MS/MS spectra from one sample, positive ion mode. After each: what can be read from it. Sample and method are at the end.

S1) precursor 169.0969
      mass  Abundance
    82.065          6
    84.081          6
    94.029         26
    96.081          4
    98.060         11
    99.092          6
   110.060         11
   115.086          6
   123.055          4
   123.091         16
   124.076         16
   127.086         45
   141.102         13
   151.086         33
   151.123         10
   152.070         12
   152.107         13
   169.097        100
Composition C8H13N2O2+; not identified further. (p = 1.00). Eluted at 35 s.
Annotated peaks: 169.097: C8H13N2O2+ (precursor) | 152.070: C8H10NO2+ loss of NH3 | 151.086: C8H11N2O+ loss of H2O | 141.102: C7H13N2O+ loss of CO | 127.086: C6H11N2O+ loss of C2H2O | 124.076: C7H10NO+ loss of CH3NO | 123.091: C7H11N2+ loss of CH2O2 | 123.055: C6H7N2O+ loss of C2H6O | 115.086: C5H11N2O+ loss of C3H2O | 110.060: C6H8NO+ loss of C2H5NO | 99.092: C5H11N2+ loss of C3H2O2 | 98.060: C5H8NO+ loss of C3H5NO | 96.081: C6H10N+ loss of C2H3NO2 | 94.029: C5H4NO+ loss of C3H9NO | 84.081: C5H10N+ loss of C3H3NO2 | 82.065: C5H8N+ loss of C3H5NO2

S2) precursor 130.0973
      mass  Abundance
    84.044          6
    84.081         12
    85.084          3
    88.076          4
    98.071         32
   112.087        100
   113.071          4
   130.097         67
Composition C5H12N3O+; not identified further. (p = 1.00). Eluted at 18 s.
Chance of each structure for C5H11N3O [M+H]+: 25% 4-guanidinobutanal, N=C(N)NCCCC=O | 9% 2-hydroxypyrrolidine-1-carboximidamide, N=C(N)N1CCCC1O | 4% CN1C(N)=NCCC1O (in silico) | 4% 2-(4,5-dihydro-1H-imidazol-2-ylamino)ethanol, OCCNC1=NCCN1 | 4% 2-(2-amino-4,5-dihydroimidazol-1-yl)ethanol, NC1=NCCN1CCO | 54% none of these
Annotated peaks: 130.097: C5H12N3O+ (precursor) | 112.087: C5H10N3+ loss of H2O | 98.071: C4H8N3+ loss of CH4O | 88.076: C4H10NO+ loss of CH2N2 | 84.044: C4H6NO+ loss of CH6N2

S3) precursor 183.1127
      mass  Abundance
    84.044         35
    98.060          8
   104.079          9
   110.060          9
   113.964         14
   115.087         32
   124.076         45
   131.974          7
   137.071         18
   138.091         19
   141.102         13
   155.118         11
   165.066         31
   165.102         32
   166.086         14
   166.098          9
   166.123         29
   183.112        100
Best ion formula, uncertain: C9H15N2O2+. (p = 0.59). Eluted at 41 s.
Annotated peaks: 183.112: C9H15N2O2+ (precursor) | 166.086: C9H12NO2+ loss of NH3 | 165.102: C9H13N2O+ loss of H2O | 155.118: C8H15N2O+ loss of CO | 141.102: C7H13N2O+ loss of C2H2O | 138.091: C8H12NO+ loss of CH3NO | 137.071: C7H9N2O+ loss of C2H6O | 124.076: C7H10NO+ loss of C2H5NO | 115.087: C5H11N2O+ loss of C4H4O | 110.060: C6H8NO+ loss of C3H7NO | 98.060: C5H8NO+ loss of C4H7NO | 84.044: C4H6NO+ loss of C5H9NO

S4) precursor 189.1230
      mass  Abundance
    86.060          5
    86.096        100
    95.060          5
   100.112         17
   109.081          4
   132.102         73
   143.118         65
Ion C8H17N2O3+, likely [M+H]+ of C8H16N2O3; structure open. (p = 0.96). Eluted at 34 s.
Chance of each structure for C8H16N2O3 [M+H]+: 15% Gly-Ile, CCC(C)C(NC(=O)CN)C(=O)O | 12% Gly-Leu, CC(C)CC(NC(=O)CN)C(=O)O | 73% none of these
Annotated peaks: 143.118: C7H15N2O+ loss of CH2O2 | 132.102: C6H14NO2+ loss of C2H3NO | 100.112: C6H14N+ loss of C2H3NO3 | 95.060: C5H7N2+ loss of C3H10O3 | 86.096: C5H12N+ | 86.060: C4H8NO+

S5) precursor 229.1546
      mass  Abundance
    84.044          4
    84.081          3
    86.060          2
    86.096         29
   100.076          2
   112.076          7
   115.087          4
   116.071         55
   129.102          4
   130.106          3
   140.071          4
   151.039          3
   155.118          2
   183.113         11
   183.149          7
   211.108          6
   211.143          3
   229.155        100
Ion C11H21N2O3+, likely [M+H]+ of C11H20N2O3; structure open. (p = 0.96). Eluted at 41 s.
Chance of each structure for C11H20N2O3 [M+H]+: 5% Leucylproline, CC(C)CC(N)C(=O)N1CCCC1C(=O)O | 4% Pro-ile, CCC(C)C(NC(=O)C1CCCN1)C(=O)O | 4% H-Ile-Pro-OH, CCC(C)C(N)C(=O)N1CCCC1C(=O)O | 87% none of these
Annotated peaks: 229.155: C11H21N2O3+ (precursor) | 211.143: C11H19N2O2+ loss of H2O | 183.149: C10H19N2O+ loss of CH2O2 | 183.113: C9H15N2O2+ loss of C2H6O | 140.071: C7H10NO2+ loss of C4H11NO | 129.102: C6H13N2O+ | 116.071: C5H10NO2+ | 115.087: C5H11N2O+ | 112.076: C6H10NO+ | 100.076: C5H10NO+ | 86.096: C5H12N+ | 84.081: C5H10N+ | 84.044: C4H6NO+

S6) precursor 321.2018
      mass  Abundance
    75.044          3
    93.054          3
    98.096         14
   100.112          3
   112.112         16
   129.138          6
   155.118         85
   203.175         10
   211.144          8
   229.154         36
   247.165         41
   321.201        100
C14H29N2O6+ fits the precursor and fragments; [M+H]+ of C14H28N2O6. Structure not assigned. Eluted at 37 s.
Annotated peaks: 321.201: C14H29N2O6+ (precursor) | 247.165: C11H23N2O4+ loss of C3H6O2 | 229.154: C11H21N2O3+ loss of C3H8O3 | 211.144: C11H19N2O2+ | 203.175: C10H23N2O2+ | 155.118: C8H15N2O+ | 129.138: C7H17N2+ | 112.112: C7H14N+ | 98.096: C6H12N+

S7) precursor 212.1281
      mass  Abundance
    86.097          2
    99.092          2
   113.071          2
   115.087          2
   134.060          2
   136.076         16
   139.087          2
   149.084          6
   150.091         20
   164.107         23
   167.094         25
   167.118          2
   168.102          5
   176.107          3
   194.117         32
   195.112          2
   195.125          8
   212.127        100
Composition C11H18NO3+; not identified further. (p = 1.00). Eluted at 40 s.
Annotated peaks: 212.127: C11H18NO3+ (precursor) | 195.125: C11H17NO2+• | 194.117: C11H16NO2+ loss of H2O | 176.107: C11H14NO+ loss of 2 H2O | 168.102: C9H14NO2+ loss of C2H4O | 167.094: C9H13NO2+• | 164.107: C10H14NO+ loss of CH4O2 | 150.091: C9H12NO+ loss of C2H6O2 | 149.084: C9H11NO+• | 136.076: C8H10NO+ loss of C3H8O2 | 134.060: C8H8NO+ loss of C3H10O2 | 86.097: C5H12N+

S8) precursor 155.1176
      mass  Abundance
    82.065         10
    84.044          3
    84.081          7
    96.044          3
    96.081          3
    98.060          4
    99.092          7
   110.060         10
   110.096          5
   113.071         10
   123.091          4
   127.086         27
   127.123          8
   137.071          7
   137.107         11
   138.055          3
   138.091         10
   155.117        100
Composition C8H15N2O+; not identified further. (p = 0.99). Eluted at 29 s.
Annotated peaks: 155.117: C8H15N2O+ (precursor) | 138.091: C8H12NO+ loss of NH3 | 137.107: C8H13N2+ loss of H2O | 127.123: C7H15N2+ loss of CO | 127.086: C6H11N2O+ loss of C2H4 | 123.091: C7H11N2+ loss of CH4O | 113.071: C5H9N2O+ loss of C3H6 | 110.096: C7H12N+ loss of CH3NO | 110.060: C6H8NO+ loss of C2H7N | 99.092: C5H11N2+ loss of C3H4O | 98.060: C5H8NO+ loss of C3H7N | 96.081: C6H10N+ loss of C2H5NO | 96.044: C5H6NO+ loss of C3H9N | 84.081: C5H10N+ loss of C3H5NO | 84.044: C4H6NO+ loss of C4H9N | 82.065: C5H8N+ loss of C3H7NO

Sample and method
Sample origin: Homo sapiens
Mass spectrometer: Q Exactive
Study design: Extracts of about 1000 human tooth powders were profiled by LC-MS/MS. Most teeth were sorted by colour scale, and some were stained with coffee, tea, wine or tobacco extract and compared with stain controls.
Clinical group: no disease reported
Material: tooth powder
Method: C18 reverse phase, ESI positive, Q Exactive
Extract: methanol-water (1:1)
Project: phase2 1000 teeth
Accession: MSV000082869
